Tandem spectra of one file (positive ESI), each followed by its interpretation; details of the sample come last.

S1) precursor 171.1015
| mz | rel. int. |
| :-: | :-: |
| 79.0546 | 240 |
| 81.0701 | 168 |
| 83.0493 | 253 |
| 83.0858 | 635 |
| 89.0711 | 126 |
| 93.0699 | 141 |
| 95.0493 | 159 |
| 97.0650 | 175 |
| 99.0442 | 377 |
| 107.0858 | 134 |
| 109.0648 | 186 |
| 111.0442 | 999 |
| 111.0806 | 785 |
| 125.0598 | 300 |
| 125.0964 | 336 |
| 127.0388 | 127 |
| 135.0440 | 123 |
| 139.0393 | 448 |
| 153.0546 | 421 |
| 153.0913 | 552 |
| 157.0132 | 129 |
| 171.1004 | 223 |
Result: The ion is C9H15O3+. Elutes at 0.7 min.
Assigned peaks: 79.0546 = C6H7+ | 81.0701 = C6H9+ | 83.0493 = C5H7O+ | 83.0858 = C6H11+ | 93.0699 = C7H9+ | 95.0493 = C6H7O+ | 97.0650 = C6H9O+ | 99.0442 = C5H7O2+ | 107.0858 = C8H11+ | 109.0648 = C7H9O+ | 111.0442 = C6H7O2+ | 111.0806 = C7H11O+ | 125.0598 = C7H9O2+ | 125.0964 = C8H13O+ | 127.0388 = C6H7O3+ | 153.0913 = C9H13O2+ | 171.1004 = C9H15O3+ (precursor)

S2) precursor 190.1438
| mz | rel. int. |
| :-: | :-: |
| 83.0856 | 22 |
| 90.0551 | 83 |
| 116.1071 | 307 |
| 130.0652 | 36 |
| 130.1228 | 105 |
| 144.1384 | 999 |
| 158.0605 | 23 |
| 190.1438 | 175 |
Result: Likely formula C9H19NO3 ([M+H]+, ion C9H20NO3+). Elutes at 0.7 min.
Assigned peaks: 90.0551 = C3H8NO2+ | 116.1071 = C6H14NO+ | 130.1228 = C7H16NO+ | 144.1384 = C8H18NO+ | 190.1438 = C9H20NO3+ (precursor)

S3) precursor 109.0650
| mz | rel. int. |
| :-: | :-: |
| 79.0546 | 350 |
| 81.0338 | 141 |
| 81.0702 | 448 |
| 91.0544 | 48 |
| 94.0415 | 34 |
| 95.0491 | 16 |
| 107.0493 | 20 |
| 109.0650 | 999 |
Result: The ion is C7H9O+. Elutes at 0.8 min.
Assigned peaks: 79.0546 = C6H7+ | 81.0338 = C5H5O+ | 81.0702 = C6H9+ | 91.0544 = C7H7+ | 109.0650 = C7H9O+ (precursor)

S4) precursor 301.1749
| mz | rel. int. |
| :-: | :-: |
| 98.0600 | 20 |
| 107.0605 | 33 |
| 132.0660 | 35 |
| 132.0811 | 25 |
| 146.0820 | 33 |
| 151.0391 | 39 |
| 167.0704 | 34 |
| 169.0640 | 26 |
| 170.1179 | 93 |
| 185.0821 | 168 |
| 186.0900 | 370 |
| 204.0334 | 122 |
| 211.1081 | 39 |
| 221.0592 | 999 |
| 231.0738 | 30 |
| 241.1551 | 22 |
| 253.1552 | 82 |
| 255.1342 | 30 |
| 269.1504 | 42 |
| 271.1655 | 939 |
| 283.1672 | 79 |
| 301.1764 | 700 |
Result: Unassigned. Elutes at 0.8 min.

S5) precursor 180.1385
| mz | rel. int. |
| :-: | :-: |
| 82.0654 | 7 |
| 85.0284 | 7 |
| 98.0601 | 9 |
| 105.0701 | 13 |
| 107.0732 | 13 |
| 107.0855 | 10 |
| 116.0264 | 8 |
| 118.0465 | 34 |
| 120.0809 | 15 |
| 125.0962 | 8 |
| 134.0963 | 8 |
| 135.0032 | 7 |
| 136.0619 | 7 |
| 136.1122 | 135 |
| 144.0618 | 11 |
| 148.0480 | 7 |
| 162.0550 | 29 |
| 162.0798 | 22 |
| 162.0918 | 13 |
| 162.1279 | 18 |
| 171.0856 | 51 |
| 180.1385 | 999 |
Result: The ion is C11H18NO+. Elutes at 0.8 min.
Assigned peaks: 82.0654 = C5H8N+ | 98.0601 = C5H8NO+ | 105.0701 = C8H9+ | 107.0855 = C8H11+ | 120.0809 = C8H10N+ | 125.0962 = C8H13O+ | 134.0963 = C9H12N+ | 136.1122 = C9H14N+ | 162.1279 = C11H16N+ | 180.1385 = C11H18NO+ (precursor)

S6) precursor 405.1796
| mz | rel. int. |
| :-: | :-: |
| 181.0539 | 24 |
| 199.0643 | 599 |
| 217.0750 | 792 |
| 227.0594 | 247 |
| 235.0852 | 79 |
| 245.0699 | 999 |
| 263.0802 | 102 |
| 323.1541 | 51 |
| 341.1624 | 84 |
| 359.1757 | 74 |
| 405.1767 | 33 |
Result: Unknown. Elutes at 0.9 min.

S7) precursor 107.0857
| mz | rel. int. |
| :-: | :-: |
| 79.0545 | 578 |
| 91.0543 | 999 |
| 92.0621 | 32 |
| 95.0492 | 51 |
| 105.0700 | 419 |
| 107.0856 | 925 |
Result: The ion is C8H11+. Elutes at 0.9 min.
Possible structures for C8H12O [M+H-H2O]+ (probability): 2,5-dimethylcyclohexa-2,4-dien-1-ol, CC1=CC=C(C)C(O)C1: 0.07 | 1,5-dimethylcyclohexa-2,4-dien-1-ol, CC1=CC=CC(C)(O)C1: 0.06 | 1,4-dimethylcyclohexa-2,4-dien-1-ol, CC1=CCC(C)(O)C=C1: 0.05 | something else: 0.82
Assigned peaks: 79.0545 = C6H7+ | 91.0543 = C7H7+ | 107.0856 = C8H11+ (precursor)

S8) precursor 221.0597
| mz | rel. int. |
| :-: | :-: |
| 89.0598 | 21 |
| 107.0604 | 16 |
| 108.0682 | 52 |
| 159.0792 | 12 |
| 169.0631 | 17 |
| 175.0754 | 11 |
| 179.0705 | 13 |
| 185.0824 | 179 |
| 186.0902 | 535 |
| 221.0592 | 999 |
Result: Likely formula C10H9ClN4 ([M+H]+, ion C10H10ClN4+). Elutes at 0.9 min.
Possible structures for C10H9ClN4 [M+H]+ (probability): 4-N-(6-chloropyridazin-3-yl)benzene-1,4-diamine, Nc1ccc(Nc2ccc(Cl)nn2)cc1: 0.29 | 4-N-(5-chloropyrimidin-2-yl)benzene-1,4-diamine, Nc1ccc(Nc2ncc(Cl)cn2)cc1: 0.04 | Nc1ccc(Nc2nccc(Cl)n2)cc1 (in silico): 0.03 | something else: 0.64
Assigned peaks: 185.0824 = C10H9N4+ | 186.0902 = C10H10N4+• | 221.0592 = C10H10ClN4+ (precursor)

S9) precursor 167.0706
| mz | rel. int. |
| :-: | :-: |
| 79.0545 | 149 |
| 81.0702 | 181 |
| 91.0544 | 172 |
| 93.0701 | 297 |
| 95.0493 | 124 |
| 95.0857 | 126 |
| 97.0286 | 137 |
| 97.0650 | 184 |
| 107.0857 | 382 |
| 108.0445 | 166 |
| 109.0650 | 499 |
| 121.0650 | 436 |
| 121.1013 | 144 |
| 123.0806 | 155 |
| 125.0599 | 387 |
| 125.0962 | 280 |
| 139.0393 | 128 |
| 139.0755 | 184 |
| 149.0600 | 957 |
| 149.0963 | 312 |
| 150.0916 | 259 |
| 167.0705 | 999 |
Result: The ion is C9H11O3+. Elutes at 1.0 min.
Assigned peaks: 79.0545 = C6H7+ | 81.0702 = C6H9+ | 91.0544 = C7H7+ | 93.0701 = C7H9+ | 95.0493 = C6H7O+ | 95.0857 = C7H11+ | 97.0286 = C5H5O2+ | 97.0650 = C6H9O+ | 109.0650 = C7H9O+ | 121.0650 = C8H9O+ | 123.0806 = C8H11O+ | 125.0599 = C7H9O2+ | 139.0393 = C7H7O3+ | 139.0755 = C8H11O2+ | 149.0600 = C9H9O2+ | 167.0705 = C9H11O3+ (precursor)

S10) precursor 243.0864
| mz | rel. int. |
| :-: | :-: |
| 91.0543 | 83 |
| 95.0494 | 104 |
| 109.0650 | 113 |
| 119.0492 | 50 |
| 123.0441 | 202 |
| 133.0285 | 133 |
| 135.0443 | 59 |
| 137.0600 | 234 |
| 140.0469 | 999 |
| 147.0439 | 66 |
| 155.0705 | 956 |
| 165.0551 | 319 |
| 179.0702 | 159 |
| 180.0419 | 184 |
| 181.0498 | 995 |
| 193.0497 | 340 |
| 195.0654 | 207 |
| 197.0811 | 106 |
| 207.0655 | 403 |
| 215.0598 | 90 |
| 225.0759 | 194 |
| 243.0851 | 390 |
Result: Likely formula C11H14O6 ([M+H]+, ion C11H15O6+). Likely class: Organooxygen compounds. Elutes at 1.0 min.
Possible structures for C11H14O6 [M+H]+ (probability): 2,3-dihydroxy-1-(4-hydroxy-3,5-dimethoxyphenyl)propan-1-one, COc1cc(C(=O)C(O)CO)cc(OC)c1O: 0.48 | methyl 2-hydroxy-2-(4-hydroxy-3,5-dimethoxyphenyl)acetate, COC(=O)C(O)c1cc(OC)c(O)c(OC)c1: 0.04 | something else: 0.48
Assigned peaks: 91.0543 = C7H7+ | 95.0494 = C6H7O+ | 109.0650 = C7H9O+ | 119.0492 = C8H7O+ | 123.0441 = C7H7O2+ | 133.0285 = C8H5O2+ | 135.0443 = C8H7O2+ | 137.0600 = C8H9O2+ | 140.0469 = C7H8O3+• | 147.0439 = C9H7O2+ | 155.0705 = C8H11O3+ | 165.0551 = C9H9O3+ | 179.0702 = C10H11O3+ | 180.0419 = C9H8O4+• | 181.0498 = C9H9O4+ | 193.0497 = C10H9O4+ | 195.0654 = C10H11O4+ | 197.0811 = C10H13O4+ | 207.0655 = C11H11O4+ | 225.0759 = C11H13O5+ | 243.0851 = C11H15O6+ (precursor)

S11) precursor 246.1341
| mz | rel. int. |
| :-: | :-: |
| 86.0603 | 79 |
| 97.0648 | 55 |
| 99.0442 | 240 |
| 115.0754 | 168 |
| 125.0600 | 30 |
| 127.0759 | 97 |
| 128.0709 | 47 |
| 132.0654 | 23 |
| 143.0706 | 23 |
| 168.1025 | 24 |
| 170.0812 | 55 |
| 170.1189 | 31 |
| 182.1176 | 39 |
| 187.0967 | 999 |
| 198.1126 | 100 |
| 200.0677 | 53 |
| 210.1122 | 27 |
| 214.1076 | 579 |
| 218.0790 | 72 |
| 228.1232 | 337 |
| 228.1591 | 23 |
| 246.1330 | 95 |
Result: Likely formula C11H19NO5 ([M+H]+, ion C11H20NO5+). Elutes at 1.0 min.
Assigned peaks: 86.0603 = C4H8NO+ | 97.0648 = C6H9O+ | 99.0442 = C5H7O2+ | 115.0754 = C6H11O2+ | 127.0759 = C7H11O2+ | 128.0709 = C6H10NO2+ | 170.0812 = C8H12NO3+ | 187.0967 = C9H15O4+ | 198.1126 = C10H16NO3+ | 214.1076 = C10H16NO4+ | 228.1232 = C11H18NO4+ | 246.1330 = C11H20NO5+ (precursor)

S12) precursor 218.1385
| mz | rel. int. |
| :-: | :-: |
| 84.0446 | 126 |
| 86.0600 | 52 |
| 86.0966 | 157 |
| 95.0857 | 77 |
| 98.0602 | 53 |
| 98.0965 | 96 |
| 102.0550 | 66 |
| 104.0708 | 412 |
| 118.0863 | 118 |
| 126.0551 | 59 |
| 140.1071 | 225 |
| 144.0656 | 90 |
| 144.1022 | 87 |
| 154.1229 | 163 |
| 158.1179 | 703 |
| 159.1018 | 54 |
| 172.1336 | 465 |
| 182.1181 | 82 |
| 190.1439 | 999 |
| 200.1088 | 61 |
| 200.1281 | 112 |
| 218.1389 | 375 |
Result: The ion is C10H20NO4+. Elutes at 1.0 min.
Assigned peaks: 84.0446 = C4H6NO+ | 86.0600 = C4H8NO+ | 86.0966 = C5H12N+ | 95.0857 = C7H11+ | 98.0602 = C5H8NO+ | 98.0965 = C6H12N+ | 102.0550 = C4H8NO2+ | 104.0708 = C4H10NO2+ | 118.0863 = C5H12NO2+ | 140.1071 = C8H14NO+ | 144.0656 = C6H10NO3+ | 144.1022 = C7H14NO2+ | 154.1229 = C9H16NO+ | 158.1179 = C8H16NO2+ | 159.1018 = C8H15O3+ | 172.1336 = C9H18NO2+ | 182.1181 = C10H16NO2+ | 190.1439 = C9H20NO3+ | 200.1281 = C10H18NO3+ | 218.1389 = C10H20NO4+ (precursor)

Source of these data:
Species named by the depositors: Homo sapiens
MS platform: Q Exactive
Sample: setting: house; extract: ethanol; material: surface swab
Project: Homechem LCMS data
Accession: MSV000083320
